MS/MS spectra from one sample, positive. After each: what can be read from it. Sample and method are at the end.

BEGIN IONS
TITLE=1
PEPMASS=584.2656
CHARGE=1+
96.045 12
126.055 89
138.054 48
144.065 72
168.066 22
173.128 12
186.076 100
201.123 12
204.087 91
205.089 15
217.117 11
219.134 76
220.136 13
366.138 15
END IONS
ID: Ion C23H42N3O14+, likely [M+H]+ of C23H41N3O14; structure open. It comes off at 0.5 min.
Assigned peaks: 96.045 C5H6NO+; 126.055 C6H8NO2+; 138.054 C7H8NO2+; 144.065 C6H10NO3+; 168.066 C8H10NO3+; 173.128 C8H17N2O2+; 186.076 C8H12NO4+; 201.123 C9H17N2O3+; 204.087 C8H14NO5+; 217.117 C9H17N2O4+; 219.134 C9H19N2O4+; 366.138 C14H24NO10+

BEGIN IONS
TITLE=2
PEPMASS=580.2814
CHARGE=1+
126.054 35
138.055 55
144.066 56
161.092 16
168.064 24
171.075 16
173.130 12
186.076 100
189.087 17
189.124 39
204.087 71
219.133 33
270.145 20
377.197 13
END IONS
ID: Ion C23H42N5O12+, likely [M+H]+ of C23H41N5O12; structure open. It comes off at 0.5 min.
Assigned peaks: 126.054 C6H8NO2+; 138.055 C7H8NO2+; 144.066 C6H10NO3+; 161.092 C6H13N2O3+; 168.064 C8H10NO3+; 171.075 C5H9N5O2+•; 189.087 C7H13N2O4+; 189.124 C8H17N2O3+; 204.087 C9H10N5O+; 219.133 C9H19N2O4+; 270.145 C12H20N3O4+

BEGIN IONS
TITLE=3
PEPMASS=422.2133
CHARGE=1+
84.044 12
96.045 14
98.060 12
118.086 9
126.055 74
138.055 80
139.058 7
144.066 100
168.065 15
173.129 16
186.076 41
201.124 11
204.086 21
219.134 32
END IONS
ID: Ion C17H32N3O9+, likely [M+H]+ of C17H31N3O9; structure open. Class: Organooxygen compounds. It comes off at 0.4 min.
Assigned peaks: 84.044 C4H6NO+; 96.045 C5H6NO+; 98.060 C5H8NO+; 118.086 C5H12NO2+; 126.055 C6H8NO2+; 138.055 C7H8NO2+; 144.066 C6H10NO3+; 168.065 C8H10NO3+; 173.129 C8H17N2O2+; 186.076 C8H12NO4+; 201.124 C9H17N2O3+; 204.086 C8H14NO5+; 219.134 C9H19N2O4+
Structure candidates for C17H31N3O9 [M+H]+, most likely first: CC(=O)NC1C(OC(C)C(N)C(=O)NC(C(=O)O)C(C)C)OC(CO)C(O)C1O (in silico): 17%; none of these: 83%

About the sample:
Organism or sample type: Mus musculus
MS platform: impact
Genotype: ApoE knockout
Material: feces
Study: ApoE-Knockout Mice Hypoxia Antibiotics
MassIVE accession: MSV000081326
